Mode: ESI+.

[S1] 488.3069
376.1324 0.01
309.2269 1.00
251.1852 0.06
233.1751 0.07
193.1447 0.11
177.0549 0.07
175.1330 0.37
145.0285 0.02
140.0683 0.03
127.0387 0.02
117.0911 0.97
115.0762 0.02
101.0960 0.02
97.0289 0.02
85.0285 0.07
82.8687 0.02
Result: Ion C21H46NO11+, likely [M+NH4]+ of C21H42O11; structure open. RT = 2.5 min.
Fragment ions: 85.0285 = C4H5O2+ | 117.0911 = C6H13O2+ | 175.1330 = C9H19O3+ | 177.0549 = C10H9O3+ | 233.1751 = C12H25O4+ | 251.1852 = C12H27O5+ | 309.2269 = C15H33O6+
Candidates for C21H42O11 [M+NH4]+, with the chance of each: CC(O)COC(C)COC(C)COC(C)COC(C)COC1OC(CO)C(O)C(O)C1O (in silico): 7% | CC(CO)OCC(C)OCC(C)OCC(C)OCC(C)OC1OC(CO)C(O)C(O)C1O (in silico): 6% | not listed: 87%

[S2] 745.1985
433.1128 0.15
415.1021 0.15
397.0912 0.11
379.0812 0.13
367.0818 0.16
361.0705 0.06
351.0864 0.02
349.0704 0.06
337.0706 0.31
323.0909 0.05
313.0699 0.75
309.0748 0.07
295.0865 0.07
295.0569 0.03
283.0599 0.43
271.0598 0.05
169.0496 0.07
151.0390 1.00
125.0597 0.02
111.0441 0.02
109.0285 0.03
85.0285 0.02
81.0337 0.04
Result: Ion C35H37O18+, likely [M+H]+ of C35H36O18; structure open. Class: Flavonoids. RT = 2.5 min.
Fragment ions: 81.0337 = C5H5O+ | 151.0390 = C8H7O3+ | 169.0496 = C8H9O4+ | 271.0598 = C15H11O5+ | 283.0599 = C16H11O5+ | 309.0748 = C18H13O5+ | 313.0699 = C17H13O6+ | 323.0909 = C19H15O5+ | 337.0706 = C19H13O6+ | 349.0704 = C20H13O6+ | 361.0705 = C21H13O6+ | 367.0818 = C20H15O7+ | 379.0812 = C21H15O7+ | 397.0912 = C21H17O8+ | 415.1021 = C21H19O9+ | 433.1128 = C21H21O10+
Candidates for C35H36O18 [M+H]+, with the chance of each: COc1cc(C(=O)OCC2OC(OC3C(c4c(O)cc5oc(-c6ccc(O)cc6)cc(=O)c5c4O)OC(CO)C(O)C3O)C(O)C(O)C2O)ccc1O (in silico): 10% | not listed: 90%

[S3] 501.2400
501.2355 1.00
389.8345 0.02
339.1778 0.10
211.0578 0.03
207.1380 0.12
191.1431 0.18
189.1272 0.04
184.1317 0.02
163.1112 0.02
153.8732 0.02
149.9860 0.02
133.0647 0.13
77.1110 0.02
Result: No confident match or formula. RT = 2.5 min

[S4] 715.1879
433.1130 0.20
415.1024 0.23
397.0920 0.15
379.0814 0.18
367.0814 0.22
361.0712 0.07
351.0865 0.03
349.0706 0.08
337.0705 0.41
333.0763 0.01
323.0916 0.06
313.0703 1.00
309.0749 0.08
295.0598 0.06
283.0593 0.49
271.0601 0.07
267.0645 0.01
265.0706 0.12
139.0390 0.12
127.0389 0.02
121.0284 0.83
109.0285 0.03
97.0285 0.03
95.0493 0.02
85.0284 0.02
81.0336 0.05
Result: Ion C34H35O17+, likely [M+H]+ of C34H34O17; structure open. Class: Flavonoids. RT = 2.5 min.
Fragment ions: 81.0336 = C5H5O+ | 121.0284 = C7H5O2+ | 139.0390 = C7H7O3+ | 265.0706 = C13H13O6+ | 271.0601 = C15H11O5+ | 283.0593 = C16H11O5+ | 295.0598 = C17H11O5+ | 309.0749 = C18H13O5+ | 313.0703 = C17H13O6+ | 323.0916 = C19H15O5+ | 337.0705 = C19H13O6+ | 349.0706 = C20H13O6+ | 361.0712 = C21H13O6+ | 367.0814 = C20H15O7+ | 379.0814 = C21H15O7+ | 397.0920 = C21H17O8+ | 415.1024 = C21H19O9+ | 433.1130 = C21H21O10+
Candidates for C34H34O17 [M+H]+, with the chance of each: O=C(OCC1OC(OC2C(c3c(O)cc4oc(-c5ccc(O)cc5)cc(=O)c4c3O)OC(CO)C(O)C2O)C(O)C(O)C1O)c1ccc(O)cc1 (in silico): 15% | O=C(OCC1OC(Oc2cc3oc(-c4ccc(O)cc4)cc(=O)c3c(O)c2C2OC(CO)C(O)C(O)C2O)C(O)C(O)C1O)c1ccc(O)cc1 (in silico): 6% | not listed: 79%

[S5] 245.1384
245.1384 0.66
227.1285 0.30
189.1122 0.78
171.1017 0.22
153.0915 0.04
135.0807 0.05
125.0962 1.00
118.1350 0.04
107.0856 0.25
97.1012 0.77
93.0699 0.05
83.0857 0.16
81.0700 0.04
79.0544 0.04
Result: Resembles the [M+H]+ spectrum of Diethyl 2-methyl-3-oxosuccinate (CCOC(=O)C(=O)C(C)C(=O)OCC, m/z 203.0914); the precursor differs by +C3H6. Likely C12H20O5, observed as [M+H]+. The scaffold is a hypothesis. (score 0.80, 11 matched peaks). RT = 2.5 min.
Fragment ions: 79.0544 = C6H7+ | 81.0700 = C6H9+ | 83.0857 = C6H11+ | 93.0699 = C7H9+ | 97.1012 = C7H13+ | 107.0856 = C8H11+ | 125.0962 = C8H13O+ | 135.0807 = C9H11O+ | 153.0915 = C9H13O2+ (loss of C3H8O3) | 171.1017 = C9H15O3+ (loss of C3H6O2) | 189.1122 = C9H17O4+ (loss of C3H4O) | 245.1384 = C12H21O5+ (precursor)

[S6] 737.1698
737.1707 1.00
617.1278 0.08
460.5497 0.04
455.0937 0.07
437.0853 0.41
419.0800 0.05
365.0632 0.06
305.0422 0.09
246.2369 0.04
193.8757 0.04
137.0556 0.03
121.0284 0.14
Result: Ion C34H34NaO17+, likely [M+Na]+ of C34H34O17; structure open. Class: Flavonoids. RT = 2.5 min.
Fragment ions: 121.0284 = C7H5O2+ | 305.0422 = C16H10NaO5+ | 365.0632 = C18H14NaO7+ | 419.0800 = C14H20NaO13+ | 455.0937 = C21H20NaO10+ | 737.1707 = C34H34NaO17+ (precursor)
Candidates for C34H34O17 [M+Na]+, with the chance of each: O=C(OCC1OC(OC2C(c3c(O)cc(O)c4c(=O)cc(-c5ccc(O)cc5)oc34)OC(CO)C(O)C2O)C(O)C(O)C1O)c1ccc(O)cc1 (in silico): 8% | O=C(OCC1OC(OC2C(c3c(O)cc4oc(-c5ccc(O)cc5)cc(=O)c4c3O)OC(CO)C(O)C2O)C(O)C(O)C1O)c1ccc(O)cc1 (in silico): 6% | not listed: 86%

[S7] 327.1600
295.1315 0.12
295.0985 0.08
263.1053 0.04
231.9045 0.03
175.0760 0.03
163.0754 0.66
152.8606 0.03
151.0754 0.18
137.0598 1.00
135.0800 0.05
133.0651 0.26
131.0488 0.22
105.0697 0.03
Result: Ion formula C20H23O4+; adduct and structure open. RT = 2.5 min.
Fragment ions: 131.0488 = C9H7O+ | 133.0651 = C9H9O+ | 135.0800 = C9H11O+ | 137.0598 = C8H9O2+ | 151.0754 = C9H11O2+ | 163.0754 = C10H11O2+
Candidates, with the chance of each: Secoisolariciresinol, COc1cc(CC(CO)C(CO)Cc2ccc(O)c(OC)c2)ccc1O as [M+H-2H2O]+: 30% | COc1ccc2c(c1)CC(C1COc3ccc(OC)cc3C1)CO2 as [M+H]+: 3% | not listed: 67%

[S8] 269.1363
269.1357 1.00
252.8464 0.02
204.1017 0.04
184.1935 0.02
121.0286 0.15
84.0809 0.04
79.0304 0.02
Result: Unknown. RT = 2.5 min

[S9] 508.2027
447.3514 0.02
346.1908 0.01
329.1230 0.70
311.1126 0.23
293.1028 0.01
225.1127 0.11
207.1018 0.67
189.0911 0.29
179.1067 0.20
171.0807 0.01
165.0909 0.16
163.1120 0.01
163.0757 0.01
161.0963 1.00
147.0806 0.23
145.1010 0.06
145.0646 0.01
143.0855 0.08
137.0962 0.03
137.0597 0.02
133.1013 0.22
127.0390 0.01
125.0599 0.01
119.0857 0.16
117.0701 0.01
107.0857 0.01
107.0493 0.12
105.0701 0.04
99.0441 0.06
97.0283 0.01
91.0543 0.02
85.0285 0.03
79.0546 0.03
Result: Ion C21H34NO13+, likely [M+NH4]+ of C21H30O13; structure open. RT = 2.5 min.
Fragment ions: 99.0441 = C5H7O2+ | 105.0701 = C8H9+ | 107.0493 = C7H7O+ | 119.0857 = C9H11+ | 133.1013 = C10H13+ | 143.0855 = C11H11+ | 145.1010 = C11H13+ | 147.0806 = C10H11O+ | 161.0963 = C11H13O+ | 165.0909 = C10H13O2+ | 179.1067 = C11H15O2+ | 189.0911 = C12H13O2+ | 207.1018 = C12H15O3+ | 225.1127 = C12H17O4+ | 311.1126 = C15H19O7+ | 329.1230 = C15H21O8+

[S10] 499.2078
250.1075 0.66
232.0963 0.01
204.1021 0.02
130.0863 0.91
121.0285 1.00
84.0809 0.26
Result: Ion formula C26H31N2O8+; adduct and structure open. RT = 2.6 min.
Fragment ions: 84.0809 = C5H10N+ | 121.0285 = C7H5O2+ | 130.0863 = C6H12NO2+ | 250.1075 = C13H16NO4+

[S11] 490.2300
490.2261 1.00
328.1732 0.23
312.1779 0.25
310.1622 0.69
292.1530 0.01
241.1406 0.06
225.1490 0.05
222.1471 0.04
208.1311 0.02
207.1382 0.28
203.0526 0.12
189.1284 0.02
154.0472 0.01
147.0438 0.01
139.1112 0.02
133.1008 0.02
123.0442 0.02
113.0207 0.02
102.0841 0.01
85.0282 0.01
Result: Not annotated. RT = 2.6 min

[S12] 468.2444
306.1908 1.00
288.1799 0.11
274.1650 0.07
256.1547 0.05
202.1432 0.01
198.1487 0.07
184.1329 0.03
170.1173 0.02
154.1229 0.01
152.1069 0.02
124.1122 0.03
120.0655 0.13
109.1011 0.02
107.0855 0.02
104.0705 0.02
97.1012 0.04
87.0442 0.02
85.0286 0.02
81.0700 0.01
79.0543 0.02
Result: Ion formula C20H38NO11+; adduct and structure open. RT = 2.6 min.
Fragment ions: 97.1012 = C7H13+ | 120.0655 = C4H10NO3+ | 198.1487 = C11H20NO2+ | 256.1547 = C13H22NO4+ | 274.1650 = C13H24NO5+ | 288.1799 = C14H26NO5+ | 306.1908 = C14H28NO6+

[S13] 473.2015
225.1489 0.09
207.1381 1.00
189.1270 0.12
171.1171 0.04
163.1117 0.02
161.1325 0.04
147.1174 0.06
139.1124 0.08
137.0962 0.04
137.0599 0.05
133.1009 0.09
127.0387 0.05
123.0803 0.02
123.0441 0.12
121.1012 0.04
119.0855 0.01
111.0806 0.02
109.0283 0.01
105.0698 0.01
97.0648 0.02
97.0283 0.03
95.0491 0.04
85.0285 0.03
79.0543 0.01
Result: Ion formula C22H33O11+; adduct and structure open. RT = 2.6 min.
Fragment ions: 123.0441 = C7H7O2+ | 127.0387 = C6H7O3+ | 133.1009 = C10H13+ | 137.0599 = C8H9O2+ | 137.0962 = C9H13O+ | 139.1124 = C9H15O+ | 147.1174 = C11H15+ | 161.1325 = C12H17+ | 171.1171 = C13H15+ | 189.1270 = C13H17O+ | 207.1381 = C13H19O2+ | 225.1489 = C13H21O3+

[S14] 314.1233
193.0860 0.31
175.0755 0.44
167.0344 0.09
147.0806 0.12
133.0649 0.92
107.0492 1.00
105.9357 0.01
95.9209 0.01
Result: Ion C14H20NO7+, likely [M+NH4]+ of C14H16O7; structure open. RT = 2.6 min.
Fragment ions: 107.0492 = C7H7O+ | 133.0649 = C9H9O+ | 147.0806 = C10H11O+ | 167.0344 = C8H7O4+ | 175.0755 = C11H11O2+ | 193.0860 = C11H13O3+
Candidates for C14H16O7 [M+NH4]+, with the chance of each: O=C(O)CC(=O)OC(CCc1ccc(O)cc1)CC(=O)O (in silico): 21% | not listed: 79%

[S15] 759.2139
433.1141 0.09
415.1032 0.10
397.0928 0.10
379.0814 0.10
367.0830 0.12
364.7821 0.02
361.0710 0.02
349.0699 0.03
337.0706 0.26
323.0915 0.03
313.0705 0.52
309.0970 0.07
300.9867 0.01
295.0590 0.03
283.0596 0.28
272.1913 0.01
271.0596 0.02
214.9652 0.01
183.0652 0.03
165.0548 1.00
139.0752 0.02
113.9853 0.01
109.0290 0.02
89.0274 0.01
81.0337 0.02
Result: Ion C36H39O18+, likely [M+H]+ of C36H38O18; structure open. Class: Tannins. RT = 2.6 min.
Fragment ions: 165.0548 = C9H9O3+ | 283.0596 = C16H11O5+ | 309.0970 = C15H17O7+ | 313.0705 = C17H13O6+ | 337.0706 = C19H13O6+ | 367.0830 = C20H15O7+ | 379.0814 = C21H15O7+ | 397.0928 = C21H17O8+ | 415.1032 = C21H19O9+ | 433.1141 = C21H21O10+

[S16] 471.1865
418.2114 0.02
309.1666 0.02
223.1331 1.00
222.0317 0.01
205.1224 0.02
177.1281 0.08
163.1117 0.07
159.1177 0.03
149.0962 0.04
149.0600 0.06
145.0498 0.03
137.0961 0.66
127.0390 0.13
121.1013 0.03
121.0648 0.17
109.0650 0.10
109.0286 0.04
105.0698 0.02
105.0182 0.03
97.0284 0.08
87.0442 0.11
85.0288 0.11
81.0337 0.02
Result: Tentative composition C22H31O11+. RT = 2.6 min.
Fragment ions: 85.0288 = C4H5O2+ | 87.0442 = C4H7O2+ | 97.0284 = C5H5O2+ | 109.0650 = C7H9O+ | 121.0648 = C8H9O+ | 127.0390 = C6H7O3+ | 137.0961 = C9H13O+ | 149.0600 = C9H9O2+ | 163.1117 = C11H15O+ | 177.1281 = C12H17O+ | 223.1331 = C13H19O3+

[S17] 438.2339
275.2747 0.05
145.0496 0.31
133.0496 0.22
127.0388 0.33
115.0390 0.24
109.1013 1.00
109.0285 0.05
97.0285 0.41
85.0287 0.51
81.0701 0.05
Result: Ion C19H36NO10+, likely [M+NH4]+ of C19H32O10; structure open. RT = 2.6 min.
Fragment ions: 81.0701 = C6H9+ | 85.0287 = C4H5O2+ | 97.0285 = C5H5O2+ | 109.0285 = C6H5O2+ | 109.1013 = C8H13+ | 115.0390 = C5H7O3+ | 127.0388 = C6H7O3+ | 133.0496 = C5H9O4+ | 145.0496 = C6H9O4+

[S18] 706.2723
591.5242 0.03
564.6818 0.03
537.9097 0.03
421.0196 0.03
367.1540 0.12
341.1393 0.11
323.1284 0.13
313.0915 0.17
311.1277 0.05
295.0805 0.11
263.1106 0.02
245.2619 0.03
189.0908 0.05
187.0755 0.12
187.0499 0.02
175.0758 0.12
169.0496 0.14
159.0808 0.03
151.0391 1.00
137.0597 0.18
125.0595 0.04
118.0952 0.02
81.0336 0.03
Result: Ion C34H44NO15+, likely [M+NH4]+ of C34H40O15; structure open. Class: Lignan glycosides. RT = 2.6 min.
Fragment ions: 137.0597 = C8H9O2+ | 151.0391 = C8H7O3+ | 169.0496 = C8H9O4+ | 175.0758 = C11H11O2+ | 187.0755 = C12H11O2+ | 189.0908 = C12H13O2+ | 295.0805 = C14H15O7+ | 311.1277 = C19H19O4+ | 313.0915 = C14H17O8+ | 323.1284 = C20H19O4+ | 341.1393 = C20H21O5+ | 367.1540 = C22H23O5+
Candidates for C34H40O15 [M+NH4]+, with the chance of each: COc1cc(C(=O)OCC2OC(Oc3ccc(C4OCC(C(O)c5ccc(O)c(OC)c5)C4CO)cc3OC)C(O)C(O)C2O)ccc1O (in silico): 9% | COc1cc(C(=O)OCC2OC(Oc3ccc(C(O)C4COC(c5ccc(O)c(OC)c5)C4CO)cc3OC)C(O)C(O)C2O)ccc1O (in silico): 7% | not listed: 84%

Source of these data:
Source: Cucumis melo
Mass spectrometer: q-exactive
Sample metadata: time: 45 days plant; treatment: seed bacterization with Bacillus subtilis 3610; material: stem
Study: Bacterized plants 2 - control and 3610
Tags: Bacillus, melon
MassIVE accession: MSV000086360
